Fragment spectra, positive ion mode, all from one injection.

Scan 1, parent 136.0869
strong (>30%): 136.0869 [C7H10N3+ (precursor)] 109.0760 [C6H9N2+ (HCN lost)] 91.0542
medium (5-30%): 100.0060 95.0604 [C5H7N2+ (C2H3N lost)] 71.0292
weak (<5%): 119.0871 99.0561 81.0699 [C6H9+ (CHN3 lost)] 72.0280
Annotation: The ion is C7H10N3+. (p = 1.00). It comes off at 7.5 min.

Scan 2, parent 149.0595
strong (>30%): 149.0600 [C9H9O2+ (precursor)] 105.0335 [C7H5O+ (C2H4O lost)]
medium (5-30%): 144.9830 140.9517 126.9721 121.0289 [C7H5O2+ (C2H4 lost)] 86.0601 67.9352
weak (<5%): 126.0550 124.9682
Annotation: Likely formula C9H8O2 ([M+H]+, ion C9H9O2+). (p = 0.94). It comes off at 6.8 min.
Chance of each structure for C9H8O2 [M+H]+: Cinnamic acid, O=C(O)C=Cc1ccccc1: 0.39 | Vinyl benzoate, C=COC(=O)c1ccccc1: 0.16 | not listed: 0.45

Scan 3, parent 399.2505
strong (>30%): 299.1613 [C12H28O6P+ (piece *OP(=O)(OCCOCCCC)OCCOCCCC)] 199.0730 [C6H16O5P+] 101.0961 [C6H13O+ (piece *CCOCCCC)] 83.0856 [C6H11+] 57.0703 [C4H9+ (piece *CCCC)]
medium (5-30%): 143.0106 [C2H8O5P+] 124.9999 [C2H6O4P+] 98.9843 [H4O4P+] 55.0547 [C4H7+]
Annotation: Tri(butoxyethyl)phosphate, CCCCOCCOP(=O)(OCCOCCCC)OCCOCCCC; C18H39O7P, [M+H]+. No standard was run. Class: Organic phosphoric acids and derivatives. (p = 0.97). It comes off at 6.4 min.
Chance of each structure for C18H39O7P [M+H]+: Tri(butoxyethyl)phosphate, CCCCOCCOP(=O)(OCCOCCCC)OCCOCCCC: 0.97 | not listed: 0.03

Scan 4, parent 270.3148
strong (>30%): 270.3150 [C18H40N+ (precursor)] 57.0703 [C4H9+]
medium (5-30%): 85.1014 [C6H13+ (C12H27N lost)] 71.0857 [C5H11+ (C13H29N lost)]
weak (<5%): 78.8982 61.0053
Annotation: The ion is C18H40N+. Class: Organonitrogen compounds. (p = 1.00). It comes off at 6.8 min.

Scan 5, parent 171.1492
strong (>30%): 171.1492 [C9H19N2O+ (precursor)] 148.9769 89.0710 [C3H9N2O+ (C6H10 lost)] 72.0447 [C3H6NO+ (C6H13N lost)]
medium (5-30%): 147.9450 130.9665 125.0599 100.0758 [C5H10NO+ (C4H9N lost)] 88.9527 83.0857 [C6H11+ (C3H8N2O lost)]
Annotation: The ion is C9H19N2O+. (p = 0.96). It comes off at 5.4 min.
Chance of each structure for C9H18N2O [M+H]+: 3-Cyclohexyl-1,1-dimethylurea, CN(C)C(=O)NC1CCCCC1: 0.21 | not listed: 0.79

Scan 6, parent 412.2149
strong (>30%): 164.0376 [C5H10NO3S+] 122.0269 [C3H8NO2S+]
medium (5-30%): 189.1636 [C14H21+] 146.0270 [C5H8NO2S+] 133.1013 [C10H13+] 119.0854 [C9H11+] 118.0322 [C4H8NOS+] 105.0699 [C8H9+] 91.0543 [C7H7+] 76.0216 [C2H6NS+]
Annotation: Likely formula C21H33NO5S ([M+H]+, ion C21H34NO5S+). (p = 0.93). It comes off at 5.7 min.
Chance of each structure for C21H33NO5S [M+H]+: CCCCCCCC=CC=CC=CC(CC(=O)O)SCC(NC(C)=O)C(=O)O (in silico): 0.14 | CCCCCC=CC=CC=CC(CCCC(=O)O)SCC(NC(C)=O)C(=O)O (in silico): 0.03 | not listed: 0.83

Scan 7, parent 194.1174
strong (>30%): 194.1174 [C11H16NO2+ (precursor)] 135.0440 [C8H7O2+ (C3H9N lost)]
medium (5-30%): 170.9434 135.0075 116.9971 111.9682 58.0656 [C3H8N+ (C8H8O2 lost)]
weak (<5%): 170.9849 152.9738 129.9788
Annotation: The ion is C11H16NO2+. (p = 0.96). It comes off at 5.7 min.

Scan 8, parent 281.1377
strong (>30%): 135.0804 [C9H11O+ (C6H10O4 lost)] 107.0854 [C8H11+ (C7H10O5 lost)] 69.0338 [C4H5O+]
medium (5-30%): 129.0547 [C6H9O3+ (C9H12O2 lost)] 119.0856 [C9H11+ (C6H10O5 lost)] 91.0391 [C3H7O3+ (C12H14O2 lost)] 85.0285 [C4H5O2+ (C11H16O3 lost)] 83.0493 [C5H7O+ (C10H14O4 lost)] 61.0289 [C2H5O2+] 57.0340 [C3H5O+]
Annotation: The ion is C15H21O5+. (p = 1.00). It comes off at 5.5 min.
Chance of each structure for C15H22O6 [M+H-H2O]+: Cc1ccc(C2OC(CO)C(O)C(C(O)CO)O2)cc1C: 0.27 | Cc1ccc(C2OCC(O)C(C(O)C(O)CO)O2)cc1C: 0.09 | Cc1ccc(C2OCC(O)C(C(O)C(O)CO)O2)c(C)c1: 0.07 | not listed: 0.57

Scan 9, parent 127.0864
strong (>30%): 127.0868 [C6H11N2O+ (precursor)] 85.0761 [C4H9N2+ (C2H2O lost)] 84.9597 59.0608 [C2H7N2+ (C4H4O lost)]
medium (5-30%): 86.0599 [C4H8NO+ (C2H3N lost)] 85.0396 [C3H5N2O+ (C3H6 lost)] 82.0652 [C5H8N+ (CH3NO lost)] 69.0339 [C4H5O+ (C2H6N2 lost)] 67.9352 58.0655 [C3H8N+ (C3H3NO lost)]
Annotation: The ion is C6H11N2O+. (p = 1.00). It comes off at 7.3 min.

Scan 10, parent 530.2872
strong (>30%): 389.2682 [C24H37O4+ (C2H8NO4P lost)] 103.0390 [C4H7O3+] 57.0340 [C3H5O+]
medium (5-30%): 157.0493 [C7H9O4+] 133.1013 [C10H13+] 119.0852 [C9H11+] 95.0855 [C7H11+] 91.0542 [C7H7+] 79.0544 [C6H7+] 67.0546 [C5H7+]
Annotation: The ion is C26H45NO8P+. Class: Glycerophospholipids. (p = 0.92). It comes off at 6.2 min.

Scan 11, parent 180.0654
strong (>30%): 105.0335 [C7H5O+ (C2H5NO2 lost)]
medium (5-30%): 135.0077 116.9719 116.0019 97.9913 56.9653
weak (<5%): 116.9972 111.9683
Annotation: The ion is C9H10NO3+. Class: Benzene and substituted derivatives. (p = 1.00). It comes off at 5.6 min.

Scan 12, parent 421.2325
strong (>30%): 421.2324 [C18H39NaO7P+ (precursor)] 321.1432 [C12H27NaO6P+ (C6H12O lost)] 146.9818 [C2H5NaO4P+]
medium (5-30%): 221.0548 [C6H15NaO5P+]
weak (<5%): 353.8989 203.0439 [C6H13NaO4P+] 80.9480
Annotation: Likely formula C18H39O7P ([M+Na]+, ion C18H39NaO7P+). (p = 1.00). It comes off at 6.4 min.
Chance of each structure for C18H39O7P [M+Na]+: Tri(butoxyethyl)phosphate, CCCCOCCOP(=O)(OCCOCCCC)OCCOCCCC: 0.17 | not listed: 0.83

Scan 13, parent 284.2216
strong (>30%): 132.1019 [C6H14NO2+ (C10H16O lost)] 86.0965 [C5H12N+ (C11H18O3 lost)]
medium (5-30%): 284.2225 [C16H30NO3+ (precursor)] 135.1170 [C10H15+ (C6H15NO3 lost)] 97.0647 [C6H9O+ (C10H21NO2 lost)] 95.0855 [C7H11+ (C9H19NO3 lost)] 93.0698 [C7H9+ (C9H21NO3 lost)] 69.0703 [C5H9+]
weak (<5%): 83.0856 [C6H11+]
Annotation: Likely formula C16H29NO3 ([M+H]+, ion C16H30NO3+). Class: Carboxylic acids and derivatives. (p = 0.72). It comes off at 5.7 min.

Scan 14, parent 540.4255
strong (>30%): 540.4286 [C31H58NO6+ (precursor)] 340.3210 [C21H42NO2+] 283.2626 [C18H35O2+] 123.1169 [C9H15+]
medium (5-30%): 366.3386 102.0915 [C5H12NO+] 81.0701 [C6H9+]
weak (<5%): 95.0856 [C7H11+] 84.0809 [C5H10N+]
Annotation: Likely formula C31H57NO6 ([M+H]+, ion C31H58NO6+). Class: Fatty Acyls. (p = 0.96). It comes off at 6.9 min.
Chance of each structure for C31H57NO6 [M+H]+: CCCCCCCCCCCCCCCC(=O)OCCN1C(C)(C)CC(OC(=O)CCC(=O)O)CC1(C)C (in silico): 0.23 | not listed: 0.77

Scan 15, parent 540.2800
strong (>30%): 301.2156 [C20H29O2+] 219.1382 [C14H19O2+] 205.1224 [C13H17O2+]
medium (5-30%): 302.2185 231.1380 [C15H19O2+]
Annotation: Likely formula C27H38O10 ([M+NH4]+, ion C27H42NO10+). Class: Prenol lipids. (p = 0.98). It comes off at 5.6 min.

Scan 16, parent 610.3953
strong (>30%): 417.3363 [C27H45O3+ (C6H11NO6 lost)] 399.3249 [C27H43O2+]
medium (5-30%): 381.3170 177.1280 [C12H17O+] 171.1167 [C13H15+] 141.0177 [C6H5O4+] 97.0649 [C6H9O+] 95.0855 [C7H11+]
weak (<5%): 266.1977 173.1321 [C13H17+]
Annotation: Likely formula C33H52O9 ([M+NH4]+, ion C33H56NO9+). Class: Steroids and steroid derivatives. (p = 0.96). It comes off at 5.4 min.

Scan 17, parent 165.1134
strong (>30%): 165.1137 [C8H13N4+ (precursor)] 148.0868 [C8H10N3+ (NH3 lost)] 142.9669 124.0868 [C6H10N3+ (C2H3N lost)] 83.0604 [C4H7N2+ (C4H6N2 lost)]
medium (5-30%): 125.0823 [C5H9N4+ (C3H4 lost)] 120.0809 107.0604 [C6H7N2+ (C2H6N2 lost)] 100.0244 59.0609 [C2H7N2+ (C6H6N2 lost)]
Annotation: The ion is C8H13N4+. (p = 0.91). It comes off at 7.1 min.

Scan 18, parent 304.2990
strong (>30%): 304.2991 [C21H38N+ (precursor)]
medium (5-30%): 258.8824 80.0496 [C5H6N+]
weak (<5%): 297.2725 161.1395 84.9600 81.0530 71.0861 [C5H11+] 57.0704 [C4H9+] 55.9850
Annotation: Cetylpyridinium, CCCCCCCCCCCCCCCC[n+]1ccccc1 or a close isomer (C21H38N, [M]+). Class: Pyridines and derivatives. (p = 0.95). It comes off at 6.7 min.
Chance of each structure for C21H38N [M]+: Cetylpyridinium, CCCCCCCCCCCCCCCC[n+]1ccccc1: 0.95 | not listed: 0.05

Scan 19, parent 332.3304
strong (>30%): 332.3305 [C23H42N+ (precursor)] 91.0542 [C7H7+]
medium (5-30%): 240.2688 [C16H34N+ (C7H8 lost)] 149.0596 58.0656 [C3H8N+]
weak (<5%): 248.9011 192.9096 113.9494 105.0329 92.0057
Annotation: Benzyl-dimethyl-tetradecylammonium, CCCCCCCCCCCCCC[N+](C)(C)Cc1ccccc1 or a close isomer (C23H42N, [M]+). Class: Benzene and substituted derivatives. (p = 0.92). It comes off at 6.6 min.
Chance of each structure for C23H42N [M]+: Benzyl-dimethyl-tetradecylammonium, CCCCCCCCCCCCCC[N+](C)(C)Cc1ccccc1: 0.92 | not listed: 0.08

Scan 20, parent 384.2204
strong (>30%): 162.0221 [C5H8NO3S+] 74.0061 [C2H4NS+]
medium (5-30%): 180.0325 [C5H10NO4S+] 149.1324 [C11H17+] 138.0219 [C3H8NO3S+] 121.1012 [C9H13+] 120.0114 [C3H6NO2S+] 109.1011 [C8H13+] 95.0856 [C7H11+] 81.0701 [C6H9+]
Annotation: Likely formula C20H33NO4S ([M+H]+, ion C20H34NO4S+). (p = 0.96). It comes off at 5.4 min.

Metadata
Organism: Homo sapiens
Mass spectrometer: Q Exactive
Preparation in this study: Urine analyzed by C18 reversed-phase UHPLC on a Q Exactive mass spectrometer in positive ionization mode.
Sample metadata: material: urine; method: C18 RP-UHPLC positive mode, Q Exactive; clinical group: healthy
Data set: SEED Grants - - Urine
MassIVE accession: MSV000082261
